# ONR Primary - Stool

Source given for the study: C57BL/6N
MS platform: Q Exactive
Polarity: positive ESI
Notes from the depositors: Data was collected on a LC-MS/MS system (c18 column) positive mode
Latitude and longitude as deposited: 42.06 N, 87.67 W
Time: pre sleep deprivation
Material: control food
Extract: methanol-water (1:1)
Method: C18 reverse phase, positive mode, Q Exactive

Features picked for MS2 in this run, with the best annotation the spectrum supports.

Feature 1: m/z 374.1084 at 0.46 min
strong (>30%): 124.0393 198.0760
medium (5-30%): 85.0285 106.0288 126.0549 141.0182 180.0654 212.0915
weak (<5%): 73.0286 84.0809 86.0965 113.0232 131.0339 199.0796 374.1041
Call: Ion C15H20NO10+, likely [M+H]+ of C15H19NO10; structure open. Likely class: Organooxygen compounds.
Chance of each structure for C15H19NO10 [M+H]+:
O=C(OCC(O)COC1OC(C(=O)O)C(O)C(O)C1O)c1cccnc1 (in silico) 0.15
O=C(OCC(CO)OC1OC(C(=O)O)C(O)C(O)C1O)c1cccnc1 (in silico) 0.06
other 0.79

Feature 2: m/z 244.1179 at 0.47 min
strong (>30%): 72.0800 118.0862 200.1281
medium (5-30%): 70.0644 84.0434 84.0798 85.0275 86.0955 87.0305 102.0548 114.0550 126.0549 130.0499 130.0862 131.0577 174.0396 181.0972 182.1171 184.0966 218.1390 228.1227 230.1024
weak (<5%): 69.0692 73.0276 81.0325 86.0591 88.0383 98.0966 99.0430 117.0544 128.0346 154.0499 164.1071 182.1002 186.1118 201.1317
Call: The ion is C11H18NO5+.

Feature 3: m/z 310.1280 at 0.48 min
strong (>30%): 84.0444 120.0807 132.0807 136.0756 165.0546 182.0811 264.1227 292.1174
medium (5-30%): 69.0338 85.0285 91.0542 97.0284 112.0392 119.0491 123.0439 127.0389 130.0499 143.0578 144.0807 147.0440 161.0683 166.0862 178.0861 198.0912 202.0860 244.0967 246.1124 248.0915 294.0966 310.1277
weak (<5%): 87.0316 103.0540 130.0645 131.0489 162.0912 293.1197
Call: Assigned ions: 182.0811 C9H12NO3+, 165.0546 C9H9O3+, 136.0756 C8H10NO+. The ion is C15H20NO6+. Likely class: Carboxylic acids and derivatives.

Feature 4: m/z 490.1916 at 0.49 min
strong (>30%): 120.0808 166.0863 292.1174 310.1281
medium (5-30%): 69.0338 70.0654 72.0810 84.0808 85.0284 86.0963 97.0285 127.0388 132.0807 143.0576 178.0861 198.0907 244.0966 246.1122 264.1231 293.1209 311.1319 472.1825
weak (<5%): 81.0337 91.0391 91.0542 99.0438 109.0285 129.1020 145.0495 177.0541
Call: Fragment formulas: 310.1281 C15H20NO6+, 292.1174 C15H18NO5+, 120.0808 C8H10N+. The ion is C21H32NO12+. Likely class: Carboxylic acids and derivatives.

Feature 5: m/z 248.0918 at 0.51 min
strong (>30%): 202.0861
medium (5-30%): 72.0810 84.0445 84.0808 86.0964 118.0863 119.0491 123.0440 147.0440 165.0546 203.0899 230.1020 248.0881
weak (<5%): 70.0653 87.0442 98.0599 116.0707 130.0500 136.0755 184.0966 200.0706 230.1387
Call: The ion is C13H14NO4+.

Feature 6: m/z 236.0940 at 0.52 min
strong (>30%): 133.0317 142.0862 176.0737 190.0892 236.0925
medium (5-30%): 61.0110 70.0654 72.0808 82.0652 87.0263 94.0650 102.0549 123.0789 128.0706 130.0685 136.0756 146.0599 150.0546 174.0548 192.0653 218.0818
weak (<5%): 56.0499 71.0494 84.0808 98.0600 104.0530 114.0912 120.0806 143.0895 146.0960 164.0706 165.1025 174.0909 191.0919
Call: Peaks explained: 190.0892 C8H16NO2S+, 176.0737 C7H14NO2S+, 142.0862 C7H12NO2+, 133.0317 C5H9O2S+, 102.0549 C4H8NO2+, 82.0652 C5H8N+. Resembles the [M+H]+ spectrum of N-lactoyl-Methionine (CSCCC(NC(=O)C(C)O)C(=O)O, m/z 222.0795); the precursor differs by +CH2. (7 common, 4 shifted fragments) Likely C9H17NO4S, observed as [M+H]+. The scaffold is a hypothesis.

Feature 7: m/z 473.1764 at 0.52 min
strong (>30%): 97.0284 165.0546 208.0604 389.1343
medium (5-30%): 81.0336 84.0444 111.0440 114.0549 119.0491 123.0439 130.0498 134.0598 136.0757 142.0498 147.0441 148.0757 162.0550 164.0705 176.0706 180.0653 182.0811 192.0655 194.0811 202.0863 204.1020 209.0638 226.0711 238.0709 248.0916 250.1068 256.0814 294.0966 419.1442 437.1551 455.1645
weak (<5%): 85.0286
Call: Ion C20H29N2O11+, likely [M+H]+ of C20H28N2O11; structure open. Likely class: Carboxylic acids and derivatives.
Chance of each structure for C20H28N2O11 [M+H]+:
O=C(CCC(NCC(=O)C(O)C(O)C(O)CO)C(=O)O)NC(Cc1ccc(O)cc1)C(=O)O (in silico) 0.12
other 0.88

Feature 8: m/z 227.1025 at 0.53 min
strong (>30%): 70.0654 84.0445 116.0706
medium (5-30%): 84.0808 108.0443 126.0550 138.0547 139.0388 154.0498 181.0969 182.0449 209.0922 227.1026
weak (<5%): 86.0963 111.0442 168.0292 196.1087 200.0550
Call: Main product ions: 139.0388 C7H7O3+, 116.0706 C5H10NO2+, 84.0445 C4H6NO+, 70.0654 C4H8N+. Ion C10H15N2O4+, likely [M+H]+ of C10H14N2O4; structure open. Likely class: Carboxylic acids and derivatives.

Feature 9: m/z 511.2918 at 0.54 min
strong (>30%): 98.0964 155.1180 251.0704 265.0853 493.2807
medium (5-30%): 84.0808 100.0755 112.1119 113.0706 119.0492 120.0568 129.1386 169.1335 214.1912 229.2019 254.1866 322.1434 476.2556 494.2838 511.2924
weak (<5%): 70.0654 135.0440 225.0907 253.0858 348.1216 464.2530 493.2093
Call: Peaks explained: 493.2807 C28H37N4O4+, 265.0853 C17H13O3+, 251.0704 C16H11O3+. Ion C28H39N4O5+, likely [M+H]+ of C28H38N4O5; structure open.

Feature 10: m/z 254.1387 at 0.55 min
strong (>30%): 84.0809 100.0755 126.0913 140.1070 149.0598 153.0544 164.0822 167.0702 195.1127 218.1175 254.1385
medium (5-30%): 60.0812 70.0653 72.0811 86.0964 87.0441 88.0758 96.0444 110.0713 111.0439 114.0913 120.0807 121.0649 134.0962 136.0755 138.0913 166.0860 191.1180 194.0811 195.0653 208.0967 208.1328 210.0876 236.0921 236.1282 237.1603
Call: Ion formula probably C13H20NO4+.

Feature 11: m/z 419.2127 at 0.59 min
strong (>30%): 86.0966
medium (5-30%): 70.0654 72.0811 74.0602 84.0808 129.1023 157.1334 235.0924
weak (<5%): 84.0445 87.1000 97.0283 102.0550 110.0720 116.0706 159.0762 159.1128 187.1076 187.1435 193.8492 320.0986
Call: Ion C17H31N4O8+, likely [M+H]+ of C17H30N4O8; structure open.

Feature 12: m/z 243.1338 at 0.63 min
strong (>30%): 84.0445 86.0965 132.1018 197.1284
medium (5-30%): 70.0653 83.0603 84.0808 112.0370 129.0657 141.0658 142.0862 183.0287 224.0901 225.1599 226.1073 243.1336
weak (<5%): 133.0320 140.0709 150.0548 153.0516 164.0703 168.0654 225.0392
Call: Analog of Pyroglutamylvaline (CC(C)C(NC(=O)C1CCC(=O)N1)C(=O)O); mass difference +14.0157, +CH2. (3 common, 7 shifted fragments) So [M+H]+ of C11H18N2O4. The formula is firmer than the structure.
